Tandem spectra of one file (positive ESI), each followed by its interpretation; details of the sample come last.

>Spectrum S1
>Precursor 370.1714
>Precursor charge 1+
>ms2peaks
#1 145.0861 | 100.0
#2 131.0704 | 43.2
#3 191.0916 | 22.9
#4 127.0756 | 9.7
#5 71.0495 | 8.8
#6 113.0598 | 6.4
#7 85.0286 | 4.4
C14H28NO10+; most likely C14H24O10 as [M+NH4]+. No structure assigned. Class: Fatty Acyls. Confidence 0.98. Elutes at 2.8 min.
Assigned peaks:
191.0916 = C8H15O5+
145.0861 = C7H13O3+
131.0704 = C6H11O3+
127.0756 = C7H11O2+
113.0598 = C6H9O2+
85.0286 = C4H5O2+
71.0495 = C4H7O+

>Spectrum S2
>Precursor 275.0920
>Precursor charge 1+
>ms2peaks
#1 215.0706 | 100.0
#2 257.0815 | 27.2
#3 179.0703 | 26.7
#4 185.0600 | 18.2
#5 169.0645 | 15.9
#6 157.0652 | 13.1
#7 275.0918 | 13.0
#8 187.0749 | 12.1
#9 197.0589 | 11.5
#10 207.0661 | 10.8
Composition C15H15O5+; not identified further. Confidence 0.98. Elutes at 2.8 min.
Assigned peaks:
275.0918 = C15H15O5+ (precursor)
257.0815 = C15H13O4+
215.0706 = C13H11O3+
207.0661 = C11H11O4+
187.0749 = C12H11O2+
185.0600 = C12H9O2+
179.0703 = C10H11O3+
169.0645 = C12H9O+
157.0652 = C11H9O+

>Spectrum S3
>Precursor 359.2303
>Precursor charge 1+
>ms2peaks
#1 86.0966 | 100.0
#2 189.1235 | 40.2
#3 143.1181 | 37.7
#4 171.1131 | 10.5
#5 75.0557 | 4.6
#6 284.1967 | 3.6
C16H31N4O5+; most likely C16H30N4O5 as [M+H]+. No structure assigned. Class: Polypeptides. Confidence 0.97. Elutes at 2.8 min.
Assigned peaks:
189.1235 = C8H17N2O3+
171.1131 = C8H15N2O2+
143.1181 = C7H15N2O+
86.0966 = C5H12N+
75.0557 = C2H7N2O+

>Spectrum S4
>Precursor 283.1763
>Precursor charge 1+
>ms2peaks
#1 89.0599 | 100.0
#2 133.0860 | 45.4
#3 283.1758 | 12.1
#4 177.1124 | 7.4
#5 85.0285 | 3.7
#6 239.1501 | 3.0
[M+H]+, C12H26O7, OCCOCCOCCOCCOCCOCCO, Hexaethylene glycol [level 2]. Compound class: Organooxygen compounds. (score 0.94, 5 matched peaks). Elutes at 2.9 min.
Assigned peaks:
283.1758 = C12H27O7+ (precursor)
239.1501 = C10H23O6+
177.1124 = C8H17O4+ (piece *CCOCCOCCOCCO)
133.0860 = C6H13O3+ (piece *CCOCCOCCO)
89.0599 = C4H9O2+ (piece *CCOCCO)

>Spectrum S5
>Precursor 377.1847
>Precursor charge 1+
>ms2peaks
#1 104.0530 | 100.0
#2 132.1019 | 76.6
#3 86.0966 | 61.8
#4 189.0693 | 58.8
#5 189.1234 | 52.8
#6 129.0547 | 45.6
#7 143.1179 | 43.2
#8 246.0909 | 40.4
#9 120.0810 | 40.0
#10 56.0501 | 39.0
C15H29N4O5S+; most likely C15H28N4O5S as [M+H]+. No structure assigned. Confidence 0.96. Elutes at 2.9 min.
Ranked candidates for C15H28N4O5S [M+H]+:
CSCCC(N)C(=O)NCC(=O)NCC(=O)NC(CC(C)C)C(=O)O (in silico) 0.17
not listed 0.83
Assigned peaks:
246.0909 = C9H16N3O3S+
189.1234 = C8H17N2O3+
143.1179 = C7H15N2O+
132.1019 = C6H14NO2+
129.0547 = C6H9O3+
120.0810 = C8H10N+
104.0530 = C4H10NS+
86.0966 = C5H12N+
56.0501 = C3H6N+

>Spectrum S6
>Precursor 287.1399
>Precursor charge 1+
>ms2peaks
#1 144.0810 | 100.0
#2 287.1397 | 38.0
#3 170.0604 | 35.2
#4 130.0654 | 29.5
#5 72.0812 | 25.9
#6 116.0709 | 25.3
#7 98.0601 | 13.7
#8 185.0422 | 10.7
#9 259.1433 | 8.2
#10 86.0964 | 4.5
Composition C16H19N2O3+; not identified further. Class: Carboxylic acids and derivatives. Confidence 0.99. Elutes at 2.9 min.
Assigned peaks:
287.1397 = C16H19N2O3+ (precursor)
170.0604 = C11H8NO+
144.0810 = C10H10N+
130.0654 = C9H8N+
116.0709 = C5H10NO2+
98.0601 = C5H8NO+
86.0964 = C5H12N+
72.0812 = C4H10N+

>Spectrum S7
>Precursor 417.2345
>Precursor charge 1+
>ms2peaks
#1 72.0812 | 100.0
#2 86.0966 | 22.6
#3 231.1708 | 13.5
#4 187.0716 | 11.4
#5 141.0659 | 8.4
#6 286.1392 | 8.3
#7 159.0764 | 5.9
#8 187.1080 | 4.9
C18H33N4O7+; most likely C18H32N4O7 as [M+H]+. No structure assigned. Confidence 0.94. Elutes at 2.9 min.
Assigned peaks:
286.1392 = C12H20N3O5+
231.1708 = C11H23N2O3+
187.1080 = C8H15N2O3+
187.0716 = C7H11N2O4+
159.0764 = C6H11N2O3+
141.0659 = C6H9N2O2+
86.0966 = C5H12N+
72.0812 = C4H10N+

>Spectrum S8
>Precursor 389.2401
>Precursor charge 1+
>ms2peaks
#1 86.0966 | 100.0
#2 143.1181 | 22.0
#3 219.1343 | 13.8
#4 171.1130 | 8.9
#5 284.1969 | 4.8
C17H33N4O6+; most likely C17H32N4O6 as [M+H]+. No structure assigned. Class: Polypeptides. Confidence 0.98. Elutes at 3.0 min.
Assigned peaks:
284.1969 = C14H26N3O3+
219.1343 = C9H19N2O4+
171.1130 = C8H15N2O2+
143.1181 = C7H15N2O+
86.0966 = C5H12N+

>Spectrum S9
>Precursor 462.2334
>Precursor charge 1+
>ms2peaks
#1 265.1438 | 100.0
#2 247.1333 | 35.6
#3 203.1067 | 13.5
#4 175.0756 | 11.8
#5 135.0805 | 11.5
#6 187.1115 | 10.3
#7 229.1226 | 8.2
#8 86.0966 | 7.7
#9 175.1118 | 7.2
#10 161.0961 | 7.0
C21H36NO10+; most likely C21H32O10 as [M+NH4]+. No structure assigned. Class: Prenol lipids. Confidence 0.98. Elutes at 3.0 min.
Ranked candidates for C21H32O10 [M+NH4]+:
dihydrophaseic acid 4-O-glucoside, CC(C=CC1(O)C2(C)COC1(C)CC(OC1OC(CO)C(O)C(O)C1O)C2)=CC(=O)O 0.20
CC1C2(OC3OC(CO)C(O)C(O)C3O)CC34CC(=O)OC3(CC(O)C4C)C1(C)CO2 0.05
not listed 0.75
Assigned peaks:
265.1438 = C15H21O4+
247.1333 = C15H19O3+
229.1226 = C15H17O2+
203.1067 = C13H15O2+
187.1115 = C13H15O+
175.1118 = C12H15O+
175.0756 = C11H11O2+
161.0961 = C11H13O+
135.0805 = C9H11O+

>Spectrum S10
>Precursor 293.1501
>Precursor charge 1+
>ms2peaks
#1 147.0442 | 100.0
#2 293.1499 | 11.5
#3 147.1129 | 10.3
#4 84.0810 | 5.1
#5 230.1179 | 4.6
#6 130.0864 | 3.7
C15H21N2O4+; most likely C15H20N2O4 as [M+H]+. No structure assigned. Class: Cinnamic acids and derivatives. Confidence 1.00. Elutes at 3.0 min.
Ranked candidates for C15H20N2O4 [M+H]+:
NC(CCCCNC(=O)C=Cc1ccc(O)cc1)C(=O)O (in silico) 0.25
not listed 0.75
Assigned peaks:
293.1499 = C15H21N2O4+ (precursor)
230.1179 = C14H16NO2+
147.1129 = C6H15N2O2+
147.0442 = C9H7O2+
84.0810 = C5H10N+

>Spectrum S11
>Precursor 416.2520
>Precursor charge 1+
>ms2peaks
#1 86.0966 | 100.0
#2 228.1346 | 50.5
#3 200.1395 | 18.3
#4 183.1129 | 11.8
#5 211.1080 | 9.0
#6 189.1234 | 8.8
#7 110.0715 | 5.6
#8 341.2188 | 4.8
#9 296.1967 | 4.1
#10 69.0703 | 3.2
C18H34N5O6+; most likely C18H33N5O6 as [M+H]+. No structure assigned. Class: Polypeptides. Confidence 0.98. Elutes at 3.0 min.
Assigned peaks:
341.2188 = C16H29N4O4+
296.1967 = C15H26N3O3+
228.1346 = C10H18N3O3+
211.1080 = C10H15N2O3+
200.1395 = C9H18N3O2+
189.1234 = C8H17N2O3+
183.1129 = C9H15N2O2+
110.0715 = C5H8N3+
86.0966 = C5H12N+

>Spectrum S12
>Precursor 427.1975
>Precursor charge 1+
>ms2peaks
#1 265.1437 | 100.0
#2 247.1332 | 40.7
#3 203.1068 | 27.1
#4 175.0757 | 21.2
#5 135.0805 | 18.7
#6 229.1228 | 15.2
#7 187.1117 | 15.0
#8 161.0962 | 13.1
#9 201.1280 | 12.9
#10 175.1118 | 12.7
C21H31O9+; most likely C21H30O9 as [M+H]+. No structure assigned. Confidence 0.95. Elutes at 3.0 min.
Assigned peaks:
265.1437 = C15H21O4+
247.1332 = C15H19O3+
229.1228 = C15H17O2+
203.1068 = C13H15O2+
201.1280 = C14H17O+
187.1117 = C13H15O+
175.1118 = C12H15O+
175.0757 = C11H11O2+
161.0962 = C11H13O+
135.0805 = C9H11O+

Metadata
Acquired on: Q Exactive
Material: Tomato
Extract: methanol-water 1:1
Method: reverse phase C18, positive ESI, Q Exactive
Title: Burger ingredients common human diet
Repository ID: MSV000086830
